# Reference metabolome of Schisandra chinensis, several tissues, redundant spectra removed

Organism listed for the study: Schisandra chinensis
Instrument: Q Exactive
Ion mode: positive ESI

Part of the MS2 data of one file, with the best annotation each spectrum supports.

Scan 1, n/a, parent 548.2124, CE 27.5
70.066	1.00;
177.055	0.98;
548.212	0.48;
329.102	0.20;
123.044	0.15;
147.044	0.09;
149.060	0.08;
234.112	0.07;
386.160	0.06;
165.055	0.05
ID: Ion C27H34NO11+, likely [M+H]+ of C27H33NO11; structure open.
Peak assignments: m/z 548.212 precursor | m/z 386.160 C21H24NO6+ | m/z 329.102 C18H17O6+ | m/z 234.112 C13H16NO3+ | m/z 177.055 C10H9O3+ | m/z 165.055 C9H9O3+ | m/z 149.060 C9H9O2+ | m/z 147.044 C9H7O2+ | m/z 123.044 C7H7O2+ | m/z 70.066 C4H8N+

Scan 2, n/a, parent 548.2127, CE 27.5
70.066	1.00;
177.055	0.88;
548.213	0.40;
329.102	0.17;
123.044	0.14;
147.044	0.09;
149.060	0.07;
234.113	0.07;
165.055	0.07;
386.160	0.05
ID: Ion C27H34NO11+, likely [M+H]+ of C27H33NO11; structure open.
Peak assignments: m/z 548.213 precursor | m/z 386.160 C21H24NO6+ | m/z 329.102 C18H17O6+ | m/z 234.113 C13H16NO3+ | m/z 177.055 C10H9O3+ | m/z 165.055 C9H9O3+ | m/z 149.060 C9H9O2+ | m/z 147.044 C9H7O2+ | m/z 123.044 C7H7O2+ | m/z 70.066 C4H8N+

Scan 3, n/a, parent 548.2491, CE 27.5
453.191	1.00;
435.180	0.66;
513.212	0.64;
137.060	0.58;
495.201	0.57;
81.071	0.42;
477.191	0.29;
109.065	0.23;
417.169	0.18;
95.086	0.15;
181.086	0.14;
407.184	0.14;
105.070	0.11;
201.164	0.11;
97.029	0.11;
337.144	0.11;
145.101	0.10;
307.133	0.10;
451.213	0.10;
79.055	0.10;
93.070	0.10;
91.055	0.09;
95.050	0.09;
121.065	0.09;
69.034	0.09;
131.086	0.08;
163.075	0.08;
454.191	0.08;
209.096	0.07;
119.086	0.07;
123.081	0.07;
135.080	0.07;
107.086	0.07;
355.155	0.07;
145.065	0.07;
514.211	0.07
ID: Ion C28H38NO10+, likely [M+NH4]+ of C28H34O10; structure open.
Peak assignments: m/z 513.212 C28H33O9+ (H2O + NH3 lost) | m/z 495.201 C28H31O8+ (2 H2O + NH3 lost) | m/z 477.191 C28H29O7+ (H9NO3 lost) | m/z 453.191 C26H29O7+ (C2H9NO3 lost) | m/z 451.213 C27H31O6+ (CH7NO4 lost) | m/z 435.180 C26H27O6+ | m/z 417.169 C26H25O5+ | m/z 355.155 C21H23O5+ | m/z 337.144 C21H21O4+ | m/z 307.133 C20H19O3+ | m/z 209.096 C15H13O+ | m/z 201.164 C15H21+ | m/z 181.086 C10H13O3+ | m/z 163.075 C10H11O2+ | m/z 145.101 C11H13+ | m/z 145.065 C10H9O+ | m/z 137.060 C8H9O2+ | m/z 135.080 C9H11O+ | m/z 131.086 C10H11+ | m/z 123.081 C8H11O+ | m/z 121.065 C8H9O+ | m/z 119.086 C9H11+ | m/z 109.065 C7H9O+ | m/z 107.086 C8H11+ | m/z 105.070 C8H9+ | m/z 97.029 C5H5O2+ | m/z 95.086 C7H11+ | m/z 95.050 C6H7O+ | m/z 93.070 C7H9+ | m/z 91.055 C7H7+ | m/z 81.071 C6H9+ | m/z 79.055 C6H7+ | m/z 69.034 C4H5O+

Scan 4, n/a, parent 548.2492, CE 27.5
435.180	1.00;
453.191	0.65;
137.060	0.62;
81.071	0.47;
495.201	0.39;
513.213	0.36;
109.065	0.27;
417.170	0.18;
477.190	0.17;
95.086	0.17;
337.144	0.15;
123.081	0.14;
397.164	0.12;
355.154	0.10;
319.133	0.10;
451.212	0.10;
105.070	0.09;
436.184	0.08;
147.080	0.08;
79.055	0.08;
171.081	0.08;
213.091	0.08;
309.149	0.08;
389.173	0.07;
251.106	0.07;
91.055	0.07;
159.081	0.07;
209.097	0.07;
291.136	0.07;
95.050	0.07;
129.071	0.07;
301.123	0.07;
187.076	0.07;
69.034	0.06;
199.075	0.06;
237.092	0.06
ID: Ion C28H38NO10+, likely [M+NH4]+ of C28H34O10; structure open.
Peak assignments: m/z 513.213 C28H33O9+ (H2O + NH3 lost) | m/z 495.201 C28H31O8+ (2 H2O + NH3 lost) | m/z 453.191 C26H29O7+ (C2H9NO3 lost) | m/z 451.212 C27H31O6+ (CH7NO4 lost) | m/z 435.180 C26H27O6+ | m/z 417.170 C26H25O5+ | m/z 355.154 C21H23O5+ | m/z 337.144 C21H21O4+ | m/z 309.149 C20H21O3+ | m/z 301.123 C21H17O2+ | m/z 251.106 C17H15O2+ | m/z 237.092 C16H13O2+ | m/z 213.091 C14H13O2+ | m/z 209.097 C15H13O+ | m/z 199.075 C13H11O2+ | m/z 187.076 C12H11O2+ | m/z 171.081 C12H11O+ | m/z 159.081 C11H11O+ | m/z 147.080 C10H11O+ | m/z 137.060 C8H9O2+ | m/z 129.071 C10H9+ | m/z 123.081 C8H11O+ | m/z 109.065 C7H9O+ | m/z 105.070 C8H9+ | m/z 95.086 C7H11+ | m/z 95.050 C6H7O+ | m/z 91.055 C7H7+ | m/z 81.071 C6H9+ | m/z 79.055 C6H7+ | m/z 69.034 C4H5O+

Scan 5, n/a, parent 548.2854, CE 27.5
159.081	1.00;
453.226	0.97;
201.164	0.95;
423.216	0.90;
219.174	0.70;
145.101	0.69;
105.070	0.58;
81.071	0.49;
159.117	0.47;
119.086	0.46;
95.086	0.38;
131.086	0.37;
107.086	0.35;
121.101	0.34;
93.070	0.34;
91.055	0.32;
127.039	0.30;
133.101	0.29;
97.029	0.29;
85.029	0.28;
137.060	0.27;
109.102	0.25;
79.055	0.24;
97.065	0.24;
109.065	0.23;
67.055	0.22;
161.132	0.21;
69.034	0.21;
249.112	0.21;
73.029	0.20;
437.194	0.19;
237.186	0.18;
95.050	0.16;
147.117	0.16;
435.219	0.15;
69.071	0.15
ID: Ion C29H42NO9+, likely [M+NH4]+ of C29H38O9; structure open.
Peak assignments: m/z 423.216 C26H31O5+ | m/z 249.112 C14H17O4+ | m/z 237.186 C15H25O2+ | m/z 219.174 C15H23O+ | m/z 201.164 C15H21+ | m/z 161.132 C12H17+ | m/z 159.117 C12H15+ | m/z 159.081 C11H11O+ | m/z 147.117 C11H15+ | m/z 145.101 C11H13+ | m/z 137.060 C8H9O2+ | m/z 133.101 C10H13+ | m/z 131.086 C10H11+ | m/z 127.039 C6H7O3+ | m/z 121.101 C9H13+ | m/z 119.086 C9H11+ | m/z 109.102 C8H13+ | m/z 109.065 C7H9O+ | m/z 107.086 C8H11+ | m/z 105.070 C8H9+ | m/z 97.065 C6H9O+ | m/z 97.029 C5H5O2+ | m/z 95.086 C7H11+ | m/z 95.050 C6H7O+ | m/z 93.070 C7H9+ | m/z 91.055 C7H7+ | m/z 85.029 C4H5O2+ | m/z 81.071 C6H9+ | m/z 79.055 C6H7+ | m/z 73.029 C3H5O2+ | m/z 69.071 C5H9+ | m/z 69.034 C4H5O+ | m/z 67.055 C5H7+

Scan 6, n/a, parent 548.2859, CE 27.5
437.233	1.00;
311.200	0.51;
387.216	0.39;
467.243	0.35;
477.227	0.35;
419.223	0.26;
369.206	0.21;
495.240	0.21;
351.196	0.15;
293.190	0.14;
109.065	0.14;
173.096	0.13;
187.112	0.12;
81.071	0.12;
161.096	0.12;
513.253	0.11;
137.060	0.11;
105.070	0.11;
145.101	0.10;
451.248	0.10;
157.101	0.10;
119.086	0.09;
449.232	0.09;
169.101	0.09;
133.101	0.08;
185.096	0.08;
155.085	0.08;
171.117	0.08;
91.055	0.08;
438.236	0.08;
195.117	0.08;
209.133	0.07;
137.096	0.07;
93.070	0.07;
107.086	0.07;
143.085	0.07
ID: Ion C29H42NO9+, likely [M+NH4]+ of C29H38O9; structure open.
Peak assignments: m/z 495.240 C29H35O7+ (2 H2O + NH3 lost) | m/z 477.227 C29H33O6+ (H9NO3 lost) | m/z 467.243 C28H35O6+ (CH7NO3 lost) | m/z 451.248 C28H35O5+ (CH7NO4 lost) | m/z 449.232 C28H33O5+ (CH9NO4 lost) | m/z 437.233 C27H33O5+ | m/z 419.223 C27H31O4+ | m/z 387.216 C23H31O5+ | m/z 369.206 C23H29O4+ | m/z 351.196 C23H27O3+ | m/z 311.200 C21H27O2+ | m/z 293.190 C21H25O+ | m/z 209.133 C16H17+ | m/z 195.117 C15H15+ | m/z 187.112 C13H15O+ | m/z 185.096 C13H13O+ | m/z 173.096 C12H13O+ | m/z 171.117 C13H15+ | m/z 169.101 C13H13+ | m/z 161.096 C11H13O+ | m/z 157.101 C12H13+ | m/z 155.085 C12H11+ | m/z 145.101 C11H13+ | m/z 143.085 C11H11+ | m/z 137.096 C9H13O+ | m/z 137.060 C8H9O2+ | m/z 133.101 C10H13+ | m/z 119.086 C9H11+ | m/z 109.065 C7H9O+ | m/z 107.086 C8H11+ | m/z 105.070 C8H9+ | m/z 93.070 C7H9+ | m/z 91.055 C7H7+ | m/z 81.071 C6H9+

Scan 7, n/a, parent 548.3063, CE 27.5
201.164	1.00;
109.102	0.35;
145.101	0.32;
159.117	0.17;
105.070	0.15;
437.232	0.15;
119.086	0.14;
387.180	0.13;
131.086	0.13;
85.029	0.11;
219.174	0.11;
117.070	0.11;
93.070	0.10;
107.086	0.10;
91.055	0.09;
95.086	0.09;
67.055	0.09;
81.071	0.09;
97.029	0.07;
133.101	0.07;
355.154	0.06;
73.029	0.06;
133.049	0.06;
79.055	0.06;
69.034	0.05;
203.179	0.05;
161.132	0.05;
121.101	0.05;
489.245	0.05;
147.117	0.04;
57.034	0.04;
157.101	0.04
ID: Ion C26H46NO11+, likely [M+NH4]+ of C26H42O11; structure open.
Peak assignments: m/z 219.174 C15H23O+ | m/z 203.179 C15H23+ | m/z 201.164 C15H21+ | m/z 161.132 C12H17+ | m/z 159.117 C12H15+ | m/z 157.101 C12H13+ | m/z 147.117 C11H15+ | m/z 145.101 C11H13+ | m/z 133.101 C10H13+ | m/z 133.049 C5H9O4+ | m/z 131.086 C10H11+ | m/z 121.101 C9H13+ | m/z 119.086 C9H11+ | m/z 117.070 C9H9+ | m/z 109.102 C8H13+ | m/z 107.086 C8H11+ | m/z 105.070 C8H9+ | m/z 97.029 C5H5O2+ | m/z 95.086 C7H11+ | m/z 93.070 C7H9+ | m/z 91.055 C7H7+ | m/z 85.029 C4H5O2+ | m/z 81.071 C6H9+ | m/z 79.055 C6H7+ | m/z 73.029 C3H5O2+ | m/z 69.034 C4H5O+ | m/z 67.055 C5H7+ | m/z 57.034 C3H5O+

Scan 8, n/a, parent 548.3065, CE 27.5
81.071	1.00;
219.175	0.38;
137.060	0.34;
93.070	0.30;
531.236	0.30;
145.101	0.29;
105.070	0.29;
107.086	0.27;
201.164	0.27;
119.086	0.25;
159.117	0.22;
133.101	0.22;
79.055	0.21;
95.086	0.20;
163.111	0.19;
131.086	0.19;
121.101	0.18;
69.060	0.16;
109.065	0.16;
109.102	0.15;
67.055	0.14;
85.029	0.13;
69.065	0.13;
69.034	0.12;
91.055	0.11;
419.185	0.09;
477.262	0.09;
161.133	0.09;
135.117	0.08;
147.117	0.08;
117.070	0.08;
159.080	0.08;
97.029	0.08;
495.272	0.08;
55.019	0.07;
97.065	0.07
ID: Ion C26H46NO11+, likely [M+NH4]+ of C26H42O11; structure open.
Peak assignments: m/z 219.175 C15H23O+ | m/z 201.164 C15H21+ | m/z 163.111 C11H15O+ | m/z 161.133 C12H17+ | m/z 159.117 C12H15+ | m/z 159.080 C11H11O+ | m/z 147.117 C11H15+ | m/z 145.101 C11H13+ | m/z 137.060 C8H9O2+ | m/z 135.117 C10H15+ | m/z 133.101 C10H13+ | m/z 131.086 C10H11+ | m/z 121.101 C9H13+ | m/z 119.086 C9H11+ | m/z 117.070 C9H9+ | m/z 109.102 C8H13+ | m/z 109.065 C7H9O+ | m/z 107.086 C8H11+ | m/z 105.070 C8H9+ | m/z 97.065 C6H9O+ | m/z 97.029 C5H5O2+ | m/z 95.086 C7H11+ | m/z 93.070 C7H9+ | m/z 91.055 C7H7+ | m/z 85.029 C4H5O2+ | m/z 81.071 C6H9+ | m/z 79.055 C6H7+ | m/z 69.034 C4H5O+ | m/z 67.055 C5H7+ | m/z 55.019 C3H3O+

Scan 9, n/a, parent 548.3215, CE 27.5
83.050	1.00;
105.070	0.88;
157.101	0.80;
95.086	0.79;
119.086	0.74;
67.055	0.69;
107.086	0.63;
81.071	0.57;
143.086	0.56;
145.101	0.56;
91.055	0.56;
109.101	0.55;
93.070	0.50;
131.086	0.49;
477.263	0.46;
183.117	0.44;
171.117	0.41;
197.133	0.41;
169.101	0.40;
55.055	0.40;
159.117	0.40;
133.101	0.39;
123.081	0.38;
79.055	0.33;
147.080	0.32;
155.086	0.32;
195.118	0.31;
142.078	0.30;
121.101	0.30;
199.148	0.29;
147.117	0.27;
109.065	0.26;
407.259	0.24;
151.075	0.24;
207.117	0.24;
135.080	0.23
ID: Ion C30H46NO8+, likely [M+NH4]+ of C30H42O8; structure open.
Peak assignments: m/z 477.263 C30H37O5+ (H9NO3 lost) | m/z 407.259 C27H35O3+ | m/z 207.117 C16H15+ | m/z 199.148 C15H19+ | m/z 197.133 C15H17+ | m/z 195.118 C15H15+ | m/z 183.117 C14H15+ | m/z 171.117 C13H15+ | m/z 169.101 C13H13+ | m/z 159.117 C12H15+ | m/z 157.101 C12H13+ | m/z 155.086 C12H11+ | m/z 151.075 C9H11O2+ | m/z 147.117 C11H15+ | m/z 147.080 C10H11O+ | m/z 145.101 C11H13+ | m/z 143.086 C11H11+ | m/z 142.078 C11H10+• | m/z 135.080 C9H11O+ | m/z 133.101 C10H13+ | m/z 131.086 C10H11+ | m/z 123.081 C8H11O+ | m/z 121.101 C9H13+ | m/z 119.086 C9H11+ | m/z 109.101 C8H13+ | m/z 109.065 C7H9O+ | m/z 107.086 C8H11+ | m/z 105.070 C8H9+ | m/z 95.086 C7H11+ | m/z 93.070 C7H9+ | m/z 91.055 C7H7+ | m/z 83.050 C5H7O+ | m/z 81.071 C6H9+ | m/z 79.055 C6H7+ | m/z 67.055 C5H7+ | m/z 55.055 C4H7+

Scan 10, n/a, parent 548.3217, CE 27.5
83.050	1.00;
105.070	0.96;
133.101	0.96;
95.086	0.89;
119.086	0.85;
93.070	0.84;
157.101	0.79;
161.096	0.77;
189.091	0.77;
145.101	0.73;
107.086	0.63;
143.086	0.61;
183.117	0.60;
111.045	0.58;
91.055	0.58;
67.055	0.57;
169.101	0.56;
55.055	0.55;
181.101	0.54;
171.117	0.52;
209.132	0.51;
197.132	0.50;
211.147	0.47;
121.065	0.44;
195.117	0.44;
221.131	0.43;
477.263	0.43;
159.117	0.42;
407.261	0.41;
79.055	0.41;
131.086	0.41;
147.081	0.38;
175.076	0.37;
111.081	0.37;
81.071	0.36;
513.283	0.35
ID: Ion C30H46NO8+, likely [M+NH4]+ of C30H42O8; structure open.
Peak assignments: m/z 477.263 C30H37O5+ (H9NO3 lost) | m/z 209.132 C16H17+ | m/z 197.132 C15H17+ | m/z 195.117 C15H15+ | m/z 189.091 C12H13O2+ | m/z 183.117 C14H15+ | m/z 181.101 C14H13+ | m/z 175.076 C11H11O2+ | m/z 171.117 C13H15+ | m/z 169.101 C13H13+ | m/z 161.096 C11H13O+ | m/z 159.117 C12H15+ | m/z 157.101 C12H13+ | m/z 147.081 C10H11O+ | m/z 145.101 C11H13+ | m/z 143.086 C11H11+ | m/z 133.101 C10H13+ | m/z 131.086 C10H11+ | m/z 121.065 C8H9O+ | m/z 119.086 C9H11+ | m/z 111.081 C7H11O+ | m/z 111.045 C6H7O2+ | m/z 107.086 C8H11+ | m/z 105.070 C8H9+ | m/z 95.086 C7H11+ | m/z 93.070 C7H9+ | m/z 91.055 C7H7+ | m/z 83.050 C5H7O+ | m/z 81.071 C6H9+ | m/z 79.055 C6H7+ | m/z 67.055 C5H7+ | m/z 55.055 C4H7+

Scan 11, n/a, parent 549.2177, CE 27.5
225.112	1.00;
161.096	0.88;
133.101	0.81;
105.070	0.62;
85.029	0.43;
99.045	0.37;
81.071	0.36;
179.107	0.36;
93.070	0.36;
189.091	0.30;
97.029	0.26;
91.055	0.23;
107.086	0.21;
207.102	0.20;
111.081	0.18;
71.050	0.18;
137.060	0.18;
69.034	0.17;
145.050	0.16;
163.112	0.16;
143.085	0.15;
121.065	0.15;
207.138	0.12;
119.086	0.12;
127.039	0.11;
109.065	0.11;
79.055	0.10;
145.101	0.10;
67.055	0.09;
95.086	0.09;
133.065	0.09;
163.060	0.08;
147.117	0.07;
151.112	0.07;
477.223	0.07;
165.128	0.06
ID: Ion C24H37O14+, likely [M+H]+ of C24H36O14; structure open.
Peak assignments: m/z 225.112 C12H17O4+ | m/z 207.138 C13H19O2+ | m/z 207.102 C12H15O3+ | m/z 189.091 C12H13O2+ | m/z 179.107 C11H15O2+ | m/z 165.128 C11H17O+ | m/z 163.112 C11H15O+ | m/z 163.060 C6H11O5+ | m/z 161.096 C11H13O+ | m/z 151.112 C10H15O+ | m/z 147.117 C11H15+ | m/z 145.101 C11H13+ | m/z 145.050 C6H9O4+ | m/z 143.085 C11H11+ | m/z 137.060 C8H9O2+ | m/z 133.101 C10H13+ | m/z 133.065 C9H9O+ | m/z 127.039 C6H7O3+ | m/z 121.065 C8H9O+ | m/z 119.086 C9H11+ | m/z 111.081 C7H11O+ | m/z 109.065 C7H9O+ | m/z 107.086 C8H11+ | m/z 105.070 C8H9+ | m/z 99.045 C5H7O2+ | m/z 97.029 C5H5O2+ | m/z 95.086 C7H11+ | m/z 93.070 C7H9+ | m/z 91.055 C7H7+ | m/z 85.029 C4H5O2+ | m/z 81.071 C6H9+ | m/z 79.055 C6H7+ | m/z 71.050 C4H7O+ | m/z 69.034 C4H5O+ | m/z 67.055 C5H7+

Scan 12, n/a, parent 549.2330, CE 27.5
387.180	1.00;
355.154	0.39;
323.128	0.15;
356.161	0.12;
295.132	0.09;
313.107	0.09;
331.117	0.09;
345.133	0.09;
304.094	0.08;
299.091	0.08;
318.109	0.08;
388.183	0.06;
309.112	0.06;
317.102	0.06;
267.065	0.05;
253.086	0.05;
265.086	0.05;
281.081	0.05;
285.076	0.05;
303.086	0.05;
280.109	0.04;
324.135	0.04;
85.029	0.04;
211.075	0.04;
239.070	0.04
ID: Ion formula C28H37O11+; adduct and structure open.
Peak assignments: m/z 387.180 C22H27O6+ | m/z 355.154 C21H23O5+ | m/z 345.133 C19H21O6+ | m/z 331.117 C18H19O6+ | m/z 323.128 C20H19O4+ | m/z 317.102 C17H17O6+ | m/z 313.107 C18H17O5+ | m/z 309.112 C19H17O4+ | m/z 303.086 C16H15O6+ | m/z 299.091 C17H15O5+ | m/z 285.076 C16H13O5+ | m/z 281.081 C17H13O4+ | m/z 267.065 C16H11O4+ | m/z 265.086 C17H13O3+ | m/z 253.086 C16H13O3+ | m/z 239.070 C15H11O3+ | m/z 211.075 C14H11O2+ | m/z 85.029 C4H5O2+

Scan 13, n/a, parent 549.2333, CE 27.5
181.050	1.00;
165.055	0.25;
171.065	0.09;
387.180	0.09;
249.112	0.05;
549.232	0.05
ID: Ion C28H37O11+, likely [M+H]+ of C28H36O11; structure open.
Peak assignments: m/z 549.232 precursor | m/z 387.180 C22H27O6+ | m/z 249.112 C14H17O4+ | m/z 181.050 C9H9O4+ | m/z 171.065 C8H11O4+ | m/z 165.055 C9H9O3+

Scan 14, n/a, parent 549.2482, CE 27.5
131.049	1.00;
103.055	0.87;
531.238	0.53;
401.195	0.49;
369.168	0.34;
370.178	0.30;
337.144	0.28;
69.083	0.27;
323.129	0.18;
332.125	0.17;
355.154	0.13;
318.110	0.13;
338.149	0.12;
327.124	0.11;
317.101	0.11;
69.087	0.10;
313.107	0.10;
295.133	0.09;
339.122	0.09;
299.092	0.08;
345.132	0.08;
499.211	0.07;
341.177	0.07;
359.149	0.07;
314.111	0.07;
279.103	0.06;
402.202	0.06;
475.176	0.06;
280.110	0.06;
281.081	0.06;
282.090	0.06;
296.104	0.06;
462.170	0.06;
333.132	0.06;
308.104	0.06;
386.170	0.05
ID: Ion C32H37O8+, likely [M+H]+ of C32H36O8; structure open.
Peak assignments: m/z 531.238 C32H35O7+ (H2O lost) | m/z 499.211 C31H31O6+ (CH6O2 lost) | m/z 475.176 C28H27O7+ (C4H10O lost) | m/z 370.178 C22H26O5+• | m/z 359.149 C20H23O6+ | m/z 355.154 C21H23O5+ | m/z 339.122 C20H19O5+ | m/z 337.144 C21H21O4+ | m/z 327.124 C19H19O5+ | m/z 318.110 C17H18O6+• | m/z 313.107 C18H17O5+ | m/z 299.092 C17H15O5+ | m/z 295.133 C19H19O3+ | m/z 281.081 C17H13O4+ | m/z 279.103 C18H15O3+ | m/z 131.049 C9H7O+ | m/z 103.055 C8H7+

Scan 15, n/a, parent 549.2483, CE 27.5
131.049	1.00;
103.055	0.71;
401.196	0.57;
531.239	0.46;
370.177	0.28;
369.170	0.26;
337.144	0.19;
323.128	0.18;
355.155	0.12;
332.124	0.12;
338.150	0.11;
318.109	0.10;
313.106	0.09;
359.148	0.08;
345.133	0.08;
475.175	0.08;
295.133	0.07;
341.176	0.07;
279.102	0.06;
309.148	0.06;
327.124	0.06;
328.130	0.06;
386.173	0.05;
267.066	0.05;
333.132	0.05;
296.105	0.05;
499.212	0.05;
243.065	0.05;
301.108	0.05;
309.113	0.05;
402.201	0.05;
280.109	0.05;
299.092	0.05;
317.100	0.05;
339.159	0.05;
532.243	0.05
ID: Ion C32H37O8+, likely [M+H]+ of C32H36O8; structure open.
Peak assignments: m/z 531.239 C32H35O7+ (H2O lost) | m/z 499.212 C31H31O6+ (CH6O2 lost) | m/z 475.175 C28H27O7+ (C4H10O lost) | m/z 401.196 C23H29O6+ | m/z 370.177 C22H26O5+• | m/z 369.170 C22H25O5+ | m/z 355.155 C21H23O5+ | m/z 345.133 C19H21O6+ | m/z 339.159 C21H23O4+ | m/z 337.144 C21H21O4+ | m/z 327.124 C19H19O5+ | m/z 323.128 C20H19O4+ | m/z 309.148 C20H21O3+ | m/z 309.113 C19H17O4+ | m/z 301.108 C17H17O5+ | m/z 299.092 C17H15O5+ | m/z 295.133 C19H19O3+ | m/z 279.102 C18H15O3+ | m/z 267.066 C16H11O4+ | m/z 243.065 C14H11O4+ | m/z 131.049 C9H7O+ | m/z 103.055 C8H7+

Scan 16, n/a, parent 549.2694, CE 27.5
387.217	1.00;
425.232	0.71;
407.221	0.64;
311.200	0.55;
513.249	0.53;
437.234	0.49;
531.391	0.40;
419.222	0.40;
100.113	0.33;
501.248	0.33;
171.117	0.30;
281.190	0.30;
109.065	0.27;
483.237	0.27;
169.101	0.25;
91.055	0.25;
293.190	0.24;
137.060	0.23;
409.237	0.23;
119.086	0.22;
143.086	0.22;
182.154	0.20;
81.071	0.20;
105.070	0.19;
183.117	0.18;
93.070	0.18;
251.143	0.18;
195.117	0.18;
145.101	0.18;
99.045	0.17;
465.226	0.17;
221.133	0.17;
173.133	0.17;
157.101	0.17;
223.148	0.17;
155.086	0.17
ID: Ion formula C29H41O10+; adduct and structure open.
Peak assignments: m/z 513.249 C29H37O8+ (2 H2O lost) | m/z 501.248 C28H37O8+ (CH4O2 lost) | m/z 483.237 C28H35O7+ (CH6O3 lost) | m/z 437.234 C27H33O5+ | m/z 425.232 C26H33O5+ | m/z 419.222 C27H31O4+ | m/z 409.237 C26H33O4+ | m/z 407.221 C26H31O4+ | m/z 387.217 C23H31O5+ | m/z 293.190 C21H25O+ | m/z 281.190 C20H25O+ | m/z 251.143 C18H19O+ | m/z 223.148 C17H19+ | m/z 221.133 C17H17+ | m/z 195.117 C15H15+ | m/z 183.117 C14H15+ | m/z 173.133 C13H17+ | m/z 171.117 C13H15+ | m/z 169.101 C13H13+ | m/z 157.101 C12H13+ | m/z 155.086 C12H11+ | m/z 145.101 C11H13+ | m/z 143.086 C11H11+ | m/z 137.060 C8H9O2+ | m/z 119.086 C9H11+ | m/z 109.065 C7H9O+ | m/z 105.070 C8H9+ | m/z 99.045 C5H7O2+ | m/z 93.070 C7H9+ | m/z 91.055 C7H7+ | m/z 81.071 C6H9+

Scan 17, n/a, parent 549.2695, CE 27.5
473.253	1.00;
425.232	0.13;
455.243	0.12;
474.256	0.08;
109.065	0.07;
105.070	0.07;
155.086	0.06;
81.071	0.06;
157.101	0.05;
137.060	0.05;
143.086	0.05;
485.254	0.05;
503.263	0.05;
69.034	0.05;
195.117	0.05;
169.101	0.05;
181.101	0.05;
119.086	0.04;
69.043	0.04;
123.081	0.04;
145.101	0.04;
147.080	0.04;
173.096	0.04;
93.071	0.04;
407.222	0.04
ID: Ion formula C29H41O10+; adduct and structure open.
Peak assignments: m/z 485.254 C28H37O7+ (CH2O2 + H2O lost) | m/z 473.253 C27H37O7+ (C2H4O3 lost) | m/z 455.243 C27H35O6+ (C2H6O4 lost) | m/z 425.232 C26H33O5+ | m/z 407.222 C26H31O4+ | m/z 195.117 C15H15+ | m/z 181.101 C14H13+ | m/z 173.096 C12H13O+ | m/z 169.101 C13H13+ | m/z 157.101 C12H13+ | m/z 155.086 C12H11+ | m/z 147.080 C10H11O+ | m/z 145.101 C11H13+ | m/z 143.086 C11H11+ | m/z 137.060 C8H9O2+ | m/z 123.081 C8H11O+ | m/z 119.086 C9H11+ | m/z 109.065 C7H9O+ | m/z 105.070 C8H9+ | m/z 93.071 C7H9+ | m/z 81.071 C6H9+ | m/z 69.034 C4H5O+

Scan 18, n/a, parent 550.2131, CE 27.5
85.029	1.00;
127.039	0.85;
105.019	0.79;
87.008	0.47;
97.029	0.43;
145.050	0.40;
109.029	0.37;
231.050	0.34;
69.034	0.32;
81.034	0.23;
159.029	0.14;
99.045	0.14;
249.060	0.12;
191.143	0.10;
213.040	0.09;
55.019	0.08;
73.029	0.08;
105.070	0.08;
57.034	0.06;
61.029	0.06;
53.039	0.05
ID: Ion C23H36NO14+, likely [M+NH4]+ of C23H32O14; structure open. Likely class: Organooxygen compounds.
Peak assignments: m/z 249.060 C9H13O8+ | m/z 231.050 C9H11O7+ | m/z 213.040 C9H9O6+ | m/z 191.143 C13H19O+ | m/z 159.029 C6H7O5+ | m/z 145.050 C6H9O4+ | m/z 127.039 C6H7O3+ | m/z 109.029 C6H5O2+ | m/z 105.070 C8H9+ | m/z 105.019 C3H5O4+ | m/z 99.045 C5H7O2+ | m/z 97.029 C5H5O2+ | m/z 87.008 C3H3O3+ | m/z 85.029 C4H5O2+ | m/z 81.034 C5H5O+ | m/z 73.029 C3H5O2+ | m/z 69.034 C4H5O+ | m/z 61.029 C2H5O2+ | m/z 57.034 C3H5O+ | m/z 55.019 C3H3O+ | m/z 53.039 C4H5+
